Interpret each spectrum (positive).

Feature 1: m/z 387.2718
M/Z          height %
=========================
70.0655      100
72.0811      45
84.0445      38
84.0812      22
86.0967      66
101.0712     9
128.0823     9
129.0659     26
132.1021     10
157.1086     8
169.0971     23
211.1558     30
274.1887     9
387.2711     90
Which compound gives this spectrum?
C17H35N6O4+; most likely C17H34N6O4 as [M+H]+. No structure assigned. Class: Polypeptides. Confidence 0.95. Observed at 0.7 min.
Annotated peaks: 387.2711 C17H35N6O4+ precursor; 211.1558 C10H19N4O+; 169.0971 C8H13N2O2+; 157.1086 C6H13N4O+; 132.1021 C6H14NO2+; 129.0659 C5H9N2O2+; 128.0823 C5H10N3O+; 101.0712 C4H9N2O+; 86.0967 C5H12N+; 84.0812 C5H10N+; 84.0445 C4H6NO+; 72.0811 C4H10N+; 70.0655 C4H8N+

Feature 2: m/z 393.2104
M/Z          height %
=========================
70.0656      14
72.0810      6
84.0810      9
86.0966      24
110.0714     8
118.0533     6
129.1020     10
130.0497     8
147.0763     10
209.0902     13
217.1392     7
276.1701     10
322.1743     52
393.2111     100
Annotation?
C17H30N4NaO5+; most likely C17H30N4O5 as [M+Na]+. No structure assigned. Class: Polypeptides. This ion alone may not settle the call. Confidence 0.92. Observed at 0.7 min.
Annotated peaks: 393.2111 C17H30N4NaO5+ precursor; 322.1743 C14H25N3NaO4+ (loss of C3H5NO); 209.0902 C8H14N2NaO3+; 147.0763 C5H11N2O3+; 130.0497 C5H8NO3+; 129.1020 C6H13N2O+; 118.0533 C7H6N2+•; 110.0714 C5H8N3+; 86.0966 C5H12N+; 84.0810 C5H10N+; 72.0810 C4H10N+; 70.0656 C4H8N+

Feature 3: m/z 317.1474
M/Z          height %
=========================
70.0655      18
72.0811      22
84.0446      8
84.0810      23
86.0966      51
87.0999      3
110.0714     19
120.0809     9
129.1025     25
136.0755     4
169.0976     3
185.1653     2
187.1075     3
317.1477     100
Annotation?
C15H22N2NaO4+; most likely C15H22N2O4 as [M+Na]+. No structure assigned. This ion alone may not settle the call. Confidence 0.93. Observed at 2.2 min.
Annotated peaks: 317.1477 C15H22N2NaO4+ precursor; 187.1075 C8H15N2O3+; 169.0976 C8H13N2O2+; 136.0755 C8H10NO+; 129.1025 C6H13N2O+; 120.0809 C8H10N+; 86.0966 C5H12N+; 84.0810 C5H10N+; 84.0446 C4H6NO+; 72.0811 C4H10N+; 70.0655 C4H8N+

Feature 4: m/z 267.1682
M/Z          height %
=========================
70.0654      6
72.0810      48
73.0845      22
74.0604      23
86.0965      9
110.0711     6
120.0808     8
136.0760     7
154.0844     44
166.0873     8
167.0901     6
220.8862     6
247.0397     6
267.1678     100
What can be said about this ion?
C12H24N2NaO3+; most likely C12H24N2O3 as [M+Na]+. No structure assigned. Class: Carboxylic acids and derivatives. Confidence 0.96. Observed at 1.9 min.
Annotated peaks: 267.1678 C12H24N2NaO3+ precursor; 166.0873 C9H12NO2+; 154.0844 C6H13NNaO2+; 136.0760 C8H10NO+; 120.0808 C8H10N+; 86.0965 C5H12N+; 74.0604 C3H8NO+; 72.0810 C4H10N+; 70.0654 C4H8N+
Possible structures for C12H24N2O3 [M+Na]+ (probability): Leucylleucine, CC(C)CC(N)C(=O)NC(CC(C)C)C(=O)O, p=0.21; Isoleucylisoleucine, CCC(C)C(N)C(=O)NC(C(=O)O)C(C)CC, p=0.09; H-Ile-Leu-OH, CCC(C)C(N)C(=O)NC(CC(C)C)C(=O)O, p=0.07; H-Leu-Ile-OH, CCC(C)C(NC(=O)C(N)CC(C)C)C(=O)O, p=0.05; something else, p=0.58

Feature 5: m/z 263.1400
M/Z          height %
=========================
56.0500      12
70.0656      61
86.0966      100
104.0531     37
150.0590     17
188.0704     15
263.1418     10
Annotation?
Composition C14H19N2O3+; not identified further. May be an in-source fragment. Confidence 0.92. Observed at 1.3 min.
Annotated peaks: 263.1418 C14H19N2O3+ precursor; 188.0704 C11H10NO2+ (loss of C3H9NO); 86.0966 C5H12N+; 70.0656 C4H8N+; 56.0500 C3H6N+

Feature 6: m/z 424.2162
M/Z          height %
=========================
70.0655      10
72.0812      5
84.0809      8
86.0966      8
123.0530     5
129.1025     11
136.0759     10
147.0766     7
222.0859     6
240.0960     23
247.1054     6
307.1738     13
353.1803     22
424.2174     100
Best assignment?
C17H31N5NaO6+; most likely C17H31N5O6 as [M+Na]+. No structure assigned. Class: Polypeptides. Confidence 0.96. Observed at 0.5 min.
Annotated peaks: 424.2174 C17H31N5NaO6+ precursor; 353.1803 C14H26N4NaO5+ (loss of C3H5NO); 307.1738 C13H24N4NaO3+; 247.1054 C11H16N2NaO3+; 240.0960 C8H15N3NaO4+; 222.0859 C8H13N3NaO3+; 147.0766 C5H11N2O3+; 136.0759 C8H10NO+; 129.1025 C6H13N2O+; 123.0530 C4H8N2NaO+; 86.0966 C5H12N+; 84.0809 C5H10N+; 72.0812 C4H10N+; 70.0655 C4H8N+
Possible structures for C17H31N5O6 [M+Na]+ (probability): CCC(C)C(NC(=O)C(C)NC(=O)C(N)CCC(N)=O)C(=O)NC(C)C(=O)O (in silico), p=0.14; CC(C)CC(NC(=O)C(C)NC(=O)C(N)CCC(N)=O)C(=O)NC(C)C(=O)O (in silico), p=0.05; something else, p=0.81

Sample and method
Species: Mus musculus
Acquired on: Q Exactive
Preparation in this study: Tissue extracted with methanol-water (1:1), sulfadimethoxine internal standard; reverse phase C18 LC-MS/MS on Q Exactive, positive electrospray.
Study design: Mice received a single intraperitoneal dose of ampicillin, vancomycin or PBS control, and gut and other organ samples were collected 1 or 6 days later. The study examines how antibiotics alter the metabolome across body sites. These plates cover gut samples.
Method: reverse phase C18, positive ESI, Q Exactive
Material: stomach
Extract: methanol-water (1:1)
Data set: ABX 3D Mouse Plates 1-16
Repository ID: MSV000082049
